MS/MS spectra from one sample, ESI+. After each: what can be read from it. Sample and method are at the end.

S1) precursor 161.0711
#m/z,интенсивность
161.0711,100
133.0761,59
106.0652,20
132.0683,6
Ion C9H9N2O+, likely [M+H]+ of C9H8N2O; structure open. (p = 1.00). Retention time: 151 s.
Chance of each structure for C9H8N2O [M+H]+: 0.20 N-(1H-indol-3-yl)formamide, O=CNc1c[nH]c2ccccc12; 0.04 4-(1,3-oxazol-5-yl)aniline, Nc1ccc(-c2cnco2)cc1; 0.76 not listed
Annotated peaks: 161.0711: precursor; 133.0761: C8H9N2+ loss of CO; 106.0652: C7H8N+ loss of C2HNO

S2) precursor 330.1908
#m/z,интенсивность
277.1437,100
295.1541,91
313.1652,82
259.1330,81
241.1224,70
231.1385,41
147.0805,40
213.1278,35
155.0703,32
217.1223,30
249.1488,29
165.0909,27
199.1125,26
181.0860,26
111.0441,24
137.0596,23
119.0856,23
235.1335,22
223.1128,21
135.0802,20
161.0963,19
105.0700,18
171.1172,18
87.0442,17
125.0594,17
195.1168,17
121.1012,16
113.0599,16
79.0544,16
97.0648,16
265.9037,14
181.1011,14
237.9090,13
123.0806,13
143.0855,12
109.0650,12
Ion C16H28NO6+, likely [M+NH4]+ of C16H24O6; structure open. (p = 0.99). Retention time: 153 s.
Annotated peaks: 313.1652: C16H25O6+ loss of NH3; 295.1541: C16H23O5+ loss of H2O + NH3; 277.1437: C16H21O4+ loss of 2 H2O + NH3; 259.1330: C16H19O3+ loss of H9NO3; 249.1488: C15H21O3+ loss of CH7NO3; 241.1224: C16H17O2+ loss of H11NO4; 235.1335: C14H19O3+ loss of C2H9NO3; 231.1385: C15H19O2+ loss of CH9NO4; 217.1223: C14H17O2+; 213.1278: C15H17O+; 199.1125: C14H15O+; 195.1168: C15H15+; 181.1011: C14H13+; 181.0860: C10H13O3+; 171.1172: C13H15+; 165.0909: C10H13O2+; 161.0963: C11H13O+; 155.0703: C8H11O3+; 147.0805: C10H11O+; 143.0855: C11H11+; 137.0596: C8H9O2+; 135.0802: C9H11O+; 125.0594: C7H9O2+; 123.0806: C8H11O+; 121.1012: C9H13+; 119.0856: C9H11+; 113.0599: C6H9O2+; 111.0441: C6H7O2+; 109.0650: C7H9O+; 105.0700: C8H9+; 97.0648: C6H9O+; 87.0442: C4H7O2+; 79.0544: C6H7+

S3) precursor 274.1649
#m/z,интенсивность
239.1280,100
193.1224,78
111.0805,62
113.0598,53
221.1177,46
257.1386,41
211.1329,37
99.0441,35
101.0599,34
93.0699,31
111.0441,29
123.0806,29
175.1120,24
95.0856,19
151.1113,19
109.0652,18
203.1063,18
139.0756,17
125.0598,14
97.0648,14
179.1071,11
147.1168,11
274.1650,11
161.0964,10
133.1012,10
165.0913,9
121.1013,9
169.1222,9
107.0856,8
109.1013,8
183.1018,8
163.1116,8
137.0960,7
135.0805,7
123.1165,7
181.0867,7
Ion C13H24NO5+, likely [M+NH4]+ of C13H20O5; structure open. (p = 0.97). Retention time: 154 s.
Chance of each structure for C13H20O5 [M+NH4]+: 0.26 CC1CC(C)(C2OC(=O)C(C)C(O)C2C)OC1=O; 0.08 CC(=O)C1(C)CC2(O)CC(C)(C(C)=O)OC2(C)O1; 0.66 not listed
Annotated peaks: 274.1650: precursor; 257.1386: C13H21O5+ loss of NH3; 239.1280: C13H19O4+ loss of H2O + NH3; 221.1177: C13H17O3+ loss of 2 H2O + NH3; 211.1329: C12H19O3+ loss of CH5NO2; 203.1063: C13H15O2+ loss of H9NO3; 193.1224: C12H17O2+ loss of CH7NO3; 183.1018: C10H15O3+ loss of C3H9NO2; 181.0867: C10H13O3+ loss of C3H11NO2; 179.1071: C11H15O2+ loss of C2H9NO3; 175.1120: C12H15O+ loss of CH9NO4; 169.1222: C10H17O2+; 165.0913: C10H13O2+; 163.1116: C11H15O+; 161.0964: C11H13O+; 151.1113: C10H15O+; 147.1168: C11H15+; 139.0756: C8H11O2+; 137.0960: C9H13O+; 135.0805: C9H11O+; 133.1012: C10H13+; 125.0598: C7H9O2+; 123.1165: C9H15+; 123.0806: C8H11O+; 121.1013: C9H13+; 113.0598: C6H9O2+; 111.0805: C7H11O+; 111.0441: C6H7O2+; 109.1013: C8H13+; 109.0652: C7H9O+; 107.0856: C8H11+; 101.0599: C5H9O2+; 99.0441: C5H7O2+; 97.0648: C6H9O+; 95.0856: C7H11+; 93.0699: C7H9+

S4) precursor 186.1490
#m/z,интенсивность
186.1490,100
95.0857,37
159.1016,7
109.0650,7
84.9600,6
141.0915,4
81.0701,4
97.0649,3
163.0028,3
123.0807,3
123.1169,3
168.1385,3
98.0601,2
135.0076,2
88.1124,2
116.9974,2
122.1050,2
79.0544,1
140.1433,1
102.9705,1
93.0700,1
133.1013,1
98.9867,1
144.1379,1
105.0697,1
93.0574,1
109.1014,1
Composition C10H20NO2+; not identified further. (p = 1.00). Retention time: 156 s.
Chance of each structure: 0.15 Atagabalin, CC1CC(CN)(CC(=O)O)CC1C as [M+H]+; 0.04 Geranic acid, CC(C)=CCCC(C)=CC(=O)O as [M+NH4]+; 0.81 not listed
Annotated peaks: 186.1490: precursor; 168.1385: C10H18NO+ loss of H2O; 141.0915: C8H13O2+ loss of C2H7N; 123.1169: C9H15+ loss of CH5NO2; 123.0807: C8H11O+ loss of C2H9NO; 109.0650: C7H9O+ loss of C3H11NO; 98.0601: C5H8NO+ loss of C5H12O; 97.0649: C6H9O+ loss of C4H11NO; 95.0857: C7H11+ loss of C3H9NO2; 88.1124: C5H14N+ loss of C5H6O2; 81.0701: C6H9+

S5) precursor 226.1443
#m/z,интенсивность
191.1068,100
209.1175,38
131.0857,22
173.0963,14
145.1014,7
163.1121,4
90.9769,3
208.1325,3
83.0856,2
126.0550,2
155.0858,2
Composition C12H20NO3+; not identified further. (p = 1.00). Retention time: 158 s.
Annotated peaks: 209.1175: C12H17O3+ loss of NH3; 191.1068: C12H15O2+ loss of H2O + NH3; 173.0963: C12H13O+ loss of 2 H2O + NH3; 145.1014: C11H13+ loss of CH7NO3; 131.0857: C10H11+ loss of C2H9NO3

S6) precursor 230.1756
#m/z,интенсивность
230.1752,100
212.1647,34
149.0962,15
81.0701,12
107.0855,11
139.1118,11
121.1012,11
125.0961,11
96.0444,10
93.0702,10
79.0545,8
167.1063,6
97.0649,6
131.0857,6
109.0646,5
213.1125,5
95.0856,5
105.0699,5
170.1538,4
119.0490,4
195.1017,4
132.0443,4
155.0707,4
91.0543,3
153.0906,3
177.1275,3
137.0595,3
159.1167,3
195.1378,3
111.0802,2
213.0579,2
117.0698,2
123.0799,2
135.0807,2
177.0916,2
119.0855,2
Composition C12H24NO3+; not identified further. (p = 0.99). Retention time: 158 s.
Annotated peaks: 230.1752: precursor; 212.1647: C12H22NO2+ loss of H2O; 195.1378: C12H19O2+ loss of H2O + NH3; 177.1275: C12H17O+ loss of 2 H2O + NH3; 170.1538: C10H20NO+ loss of C2H4O2; 167.1063: C10H15O2+ loss of C2H9NO; 159.1167: C12H15+ loss of H9NO3; 153.0906: C9H13O2+ loss of C3H11NO; 149.0962: C10H13O+ loss of C2H11NO2; 139.1118: C9H15O+ loss of C3H9NO2; 135.0807: C9H11O+ loss of C3H13NO2; 131.0857: C10H11+ loss of C2H13NO3; 125.0961: C8H13O+; 123.0799: C8H11O+; 121.1012: C9H13+; 119.0855: C9H11+; 119.0490: C8H7O+; 117.0698: C9H9+; 111.0802: C7H11O+; 109.0646: C7H9O+; 107.0855: C8H11+; 105.0699: C8H9+; 97.0649: C6H9O+; 96.0444: C5H6NO+; 95.0856: C7H11+; 93.0702: C7H9+; 91.0543: C7H7+; 81.0701: C6H9+; 79.0545: C6H7+

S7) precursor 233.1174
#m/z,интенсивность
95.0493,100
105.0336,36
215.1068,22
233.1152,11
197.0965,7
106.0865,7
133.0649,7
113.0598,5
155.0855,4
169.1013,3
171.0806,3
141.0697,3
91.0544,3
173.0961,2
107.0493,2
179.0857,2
Composition C14H17O3+; not identified further. Class: Organooxygen compounds. (p = 1.00). Retention time: 160 s.
Annotated peaks: 233.1152: precursor; 215.1068: C14H15O2+ loss of H2O; 197.0965: C14H13O+ loss of 2 H2O; 133.0649: C9H9O+; 113.0598: C6H9O2+; 105.0336: C7H5O+; 95.0493: C6H7O+

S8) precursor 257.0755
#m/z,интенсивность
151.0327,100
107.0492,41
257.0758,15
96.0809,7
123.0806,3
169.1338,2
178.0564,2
Ion C14H13N2OS+, likely [M+H]+ of C14H12N2OS; structure open. (p = 0.99). Retention time: 161 s.
Chance of each structure for C14H12N2OS [M+H]+: 0.29 2-[(1,3-benzothiazol-2-ylamino)methyl]phenol, Oc1ccccc1CNc1nc2ccccc2s1; 0.03 2-(1H-benzimidazol-2-ylsulfanylmethyl)phenol, Oc1ccccc1CSc1nc2ccccc2[nH]1; 0.68 not listed
Annotated peaks: 257.0758: precursor; 151.0327: C7H7N2S+; 107.0492: C7H7O+

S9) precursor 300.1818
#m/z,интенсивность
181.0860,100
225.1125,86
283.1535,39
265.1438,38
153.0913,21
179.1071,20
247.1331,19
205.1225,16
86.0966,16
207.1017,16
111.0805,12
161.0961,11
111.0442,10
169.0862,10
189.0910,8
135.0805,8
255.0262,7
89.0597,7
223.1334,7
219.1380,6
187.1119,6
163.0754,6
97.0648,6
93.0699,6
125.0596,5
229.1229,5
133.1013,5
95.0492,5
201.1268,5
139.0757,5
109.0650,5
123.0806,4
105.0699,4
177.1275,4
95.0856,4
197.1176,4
Ion C15H26NO5+, likely [M+NH4]+ of C15H22O5; structure open. (p = 1.00). Retention time: 161 s.
Annotated peaks: 283.1535: C15H23O5+ loss of NH3; 265.1438: C15H21O4+ loss of H2O + NH3; 247.1331: C15H19O3+ loss of 2 H2O + NH3; 229.1229: C15H17O2+ loss of H9NO3; 225.1125: C12H17O4+ loss of C3H9NO; 223.1334: C13H19O3+ loss of C2H7NO2; 219.1380: C14H19O2+ loss of CH7NO3; 207.1017: C12H15O3+ loss of C3H11NO2; 205.1225: C13H17O2+ loss of C2H9NO3; 201.1268: C14H17O+ loss of CH9NO4; 197.1176: C11H17O3+; 189.0910: C12H13O2+; 187.1119: C13H15O+; 181.0860: C10H13O3+; 179.1071: C11H15O2+; 177.1275: C12H17O+; 169.0862: C9H13O3+; 163.0754: C10H11O2+; 161.0961: C11H13O+; 153.0913: C9H13O2+; 139.0757: C8H11O2+; 135.0805: C9H11O+; 133.1013: C10H13+; 125.0596: C7H9O2+; 123.0806: C8H11O+; 111.0805: C7H11O+; 111.0442: C6H7O2+; 109.0650: C7H9O+; 105.0699: C8H9+; 97.0648: C6H9O+; 95.0856: C7H11+; 95.0492: C6H7O+; 93.0699: C7H9+; 89.0597: C4H9O2+

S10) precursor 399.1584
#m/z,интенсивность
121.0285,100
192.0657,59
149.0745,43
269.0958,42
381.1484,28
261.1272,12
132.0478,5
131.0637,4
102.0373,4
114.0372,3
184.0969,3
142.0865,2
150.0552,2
Ion C18H27N2O6S+, likely [M+H]+ of C18H26N2O6S; structure open. Class: Carboxylic acids and derivatives. (p = 1.00). Retention time: 164 s.
Chance of each structure for C18H26N2O6S [M+H]+: 0.10 CC(C)(CO)C(O)C(=O)NCCC(=O)NCCSC(=O)c1ccc(O)cc1 (in silico); 0.06 CC(C)(CO)C(O)C(=O)NCCC(=O)NCCSC(=O)c1ccccc1O (in silico); 0.84 not listed
Annotated peaks: 381.1484: C18H25N2O5S+ loss of H2O; 269.0958: C12H17N2O3S+; 261.1272: C11H21N2O3S+; 192.0657: C10H10NO3+; 149.0745: C5H13N2OS+; 132.0478: C5H10NOS+; 131.0637: C5H11N2S+; 121.0285: C7H5O2+

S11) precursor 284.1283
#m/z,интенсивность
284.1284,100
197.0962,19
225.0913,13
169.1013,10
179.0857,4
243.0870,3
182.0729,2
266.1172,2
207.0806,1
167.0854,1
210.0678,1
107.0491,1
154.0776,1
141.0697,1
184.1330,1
Ion C17H18NO3+, likely [M+H]+ of C17H17NO3; structure open. (p = 0.73). Retention time: 164 s.
Annotated peaks: 284.1284: precursor; 266.1172: C17H16NO2+ loss of H2O; 225.0913: C15H13O2+ loss of C2H5NO; 207.0806: C15H11O+ loss of C2H7NO2; 197.0962: C14H13O+ loss of C3H5NO2; 182.0729: C13H10O+•; 179.0857: C14H11+; 169.1013: C13H13+; 167.0854: C13H11+; 107.0491: C7H7O+

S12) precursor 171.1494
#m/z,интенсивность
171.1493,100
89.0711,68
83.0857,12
Ion C9H19N2O+, likely [M+H]+ of C9H18N2O; structure open. (p = 0.94). Retention time: 166 s.
Chance of each structure for C9H18N2O [M+H]+: 0.08 2-amino-N-cyclohexylpropanamide, CC(N)C(=O)NC1CCCCC1; 0.04 2-(methylamino)-N-(1-methylcyclopentyl)acetamide, CNCC(=O)NC1(C)CCCC1; 0.04 1-Cyclohexyl-3-ethylurea, CCNC(=O)NC1CCCCC1; 0.84 not listed
Annotated peaks: 171.1493: precursor; 89.0711: C3H9N2O+ loss of C6H10; 83.0857: C6H11+ loss of C3H8N2O

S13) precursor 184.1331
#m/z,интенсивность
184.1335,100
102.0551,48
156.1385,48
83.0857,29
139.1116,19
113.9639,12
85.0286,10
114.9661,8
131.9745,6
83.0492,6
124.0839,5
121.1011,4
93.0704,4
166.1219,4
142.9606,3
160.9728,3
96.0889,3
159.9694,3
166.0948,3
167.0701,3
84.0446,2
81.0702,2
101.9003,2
Composition C10H18NO2+; not identified further. (p = 1.00). Retention time: 166 s.
Annotated peaks: 184.1335: precursor; 166.1219: C10H16NO+ loss of H2O; 156.1385: C9H18NO+ loss of CO; 139.1116: C9H15O+ loss of CH3NO; 121.1011: C9H13+ loss of CH5NO2; 102.0551: C4H8NO2+ loss of C6H10; 93.0704: C7H9+ loss of C3H9NO2; 85.0286: C4H5O2+ loss of C6H13N; 84.0446: C4H6NO+; 83.0857: C6H11+; 83.0492: C5H7O+; 81.0702: C6H9+

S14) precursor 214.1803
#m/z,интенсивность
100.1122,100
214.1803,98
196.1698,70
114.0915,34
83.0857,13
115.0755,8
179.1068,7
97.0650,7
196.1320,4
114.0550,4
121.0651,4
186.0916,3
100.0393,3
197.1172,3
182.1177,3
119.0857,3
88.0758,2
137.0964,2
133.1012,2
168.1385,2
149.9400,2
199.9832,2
Ion C12H24NO2+, likely [M+H]+ of C12H23NO2; structure open. (p = 0.93). Retention time: 167 s.
Chance of each structure for C12H23NO2 [M+H]+: 0.17 N-cyclohexyl-6-hydroxyhexanamide, O=C(CCCCCO)NC1CCCCC1 (in silico); 0.83 not listed
Annotated peaks: 214.1803: precursor; 196.1698: C12H22NO+ loss of H2O; 115.0755: C6H11O2+ loss of C6H13N; 114.0915: C6H12NO+; 114.0550: C5H8NO2+; 100.1122: C6H14N+; 97.0650: C6H9O+; 83.0857: C6H11+

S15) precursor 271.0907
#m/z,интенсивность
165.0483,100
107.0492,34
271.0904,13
Ion C15H15N2OS+, likely [M+H]+ of C15H14N2OS; structure open. (p = 1.00). Retention time: 167 s.
Annotated peaks: 271.0904: precursor; 165.0483: C8H9N2S+; 107.0492: C7H7O+

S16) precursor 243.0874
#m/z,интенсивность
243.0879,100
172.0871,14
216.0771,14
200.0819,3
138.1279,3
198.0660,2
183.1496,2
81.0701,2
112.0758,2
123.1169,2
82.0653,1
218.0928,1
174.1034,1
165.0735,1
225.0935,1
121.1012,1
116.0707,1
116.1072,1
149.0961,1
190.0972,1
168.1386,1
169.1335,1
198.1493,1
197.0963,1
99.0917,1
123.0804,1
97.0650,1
C12H10N4O2, seen as [M+H]+; assigned to lumichrome, Cc1cc2nc3[nH]c(=O)[nH]c(=O)c3nc2cc1C. Class: Pteridines and derivatives. (p = 0.90). Retention time: 170 s.
Chance of each structure for C12H10N4O2 [M+H]+: 0.90 lumichrome, Cc1cc2nc3[nH]c(=O)[nH]c(=O)c3nc2cc1C; 0.10 not listed
Annotated peaks: 243.0879: precursor; 216.0771: C11H10N3O2+ loss of HCN; 200.0819: C11H10N3O+ loss of HNCO; 198.0660: C11H8N3O+ loss of CH3NO; 172.0871: C10H10N3+ loss of C2HNO2

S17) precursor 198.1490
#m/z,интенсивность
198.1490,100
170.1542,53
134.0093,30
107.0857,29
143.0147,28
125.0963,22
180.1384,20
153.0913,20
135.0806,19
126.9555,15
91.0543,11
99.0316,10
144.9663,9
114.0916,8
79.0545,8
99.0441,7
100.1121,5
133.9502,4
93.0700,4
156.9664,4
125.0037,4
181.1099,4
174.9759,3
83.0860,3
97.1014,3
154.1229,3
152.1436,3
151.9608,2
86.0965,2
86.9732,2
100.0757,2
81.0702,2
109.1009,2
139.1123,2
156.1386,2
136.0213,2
Composition C11H20NO2+; not identified further. (p = 0.98). Retention time: 170 s.
Annotated peaks: 198.1490: precursor; 180.1384: C11H18NO+ loss of H2O; 170.1542: C10H20NO+ loss of CO; 154.1229: C9H16NO+ loss of C2H4O; 153.0913: C9H13O2+ loss of C2H7N; 152.1436: C10H18N+ loss of CH2O2; 135.0806: C9H11O+ loss of C2H9NO; 125.0963: C8H13O+ loss of C3H7NO; 114.0916: C6H12NO+ loss of C5H8O; 107.0857: C8H11+ loss of C3H9NO2; 100.1121: C6H14N+ loss of C5H6O2; 100.0757: C5H10NO+ loss of C6H10O; 99.0441: C5H7O2+ loss of C6H13N; 97.1014: C7H13+; 93.0700: C7H9+; 91.0543: C7H7+; 86.0965: C5H12N+; 83.0860: C6H11+; 79.0545: C6H7+

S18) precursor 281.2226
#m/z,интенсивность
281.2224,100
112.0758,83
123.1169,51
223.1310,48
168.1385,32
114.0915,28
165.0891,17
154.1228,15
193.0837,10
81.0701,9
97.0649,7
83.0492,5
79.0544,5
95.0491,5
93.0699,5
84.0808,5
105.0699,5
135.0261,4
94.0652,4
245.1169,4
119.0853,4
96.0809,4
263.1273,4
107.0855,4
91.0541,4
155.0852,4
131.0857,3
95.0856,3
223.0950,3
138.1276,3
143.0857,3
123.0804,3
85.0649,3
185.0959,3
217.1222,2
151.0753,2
Composition C16H29N2O2+; not identified further. (p = 0.91). Retention time: 171 s.
Annotated peaks: 281.2224: precursor; 168.1385: C10H18NO+; 154.1228: C9H16NO+; 131.0857: C10H11+; 123.1169: C9H15+; 119.0853: C9H11+; 114.0915: C6H12NO+; 112.0758: C6H10NO+; 107.0855: C8H11+; 105.0699: C8H9+; 97.0649: C6H9O+; 96.0809: C6H10N+; 95.0491: C6H7O+; 94.0652: C6H8N+; 93.0699: C7H9+; 91.0541: C7H7+; 84.0808: C5H10N+; 83.0492: C5H7O+; 81.0701: C6H9+; 79.0544: C6H7+

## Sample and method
Organism: Marinobacter
MS platform: Q Exactive
Preparation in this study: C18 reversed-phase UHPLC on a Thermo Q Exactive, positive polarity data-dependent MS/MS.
Dataset: Bacterial inhibitory zone exp 20190118
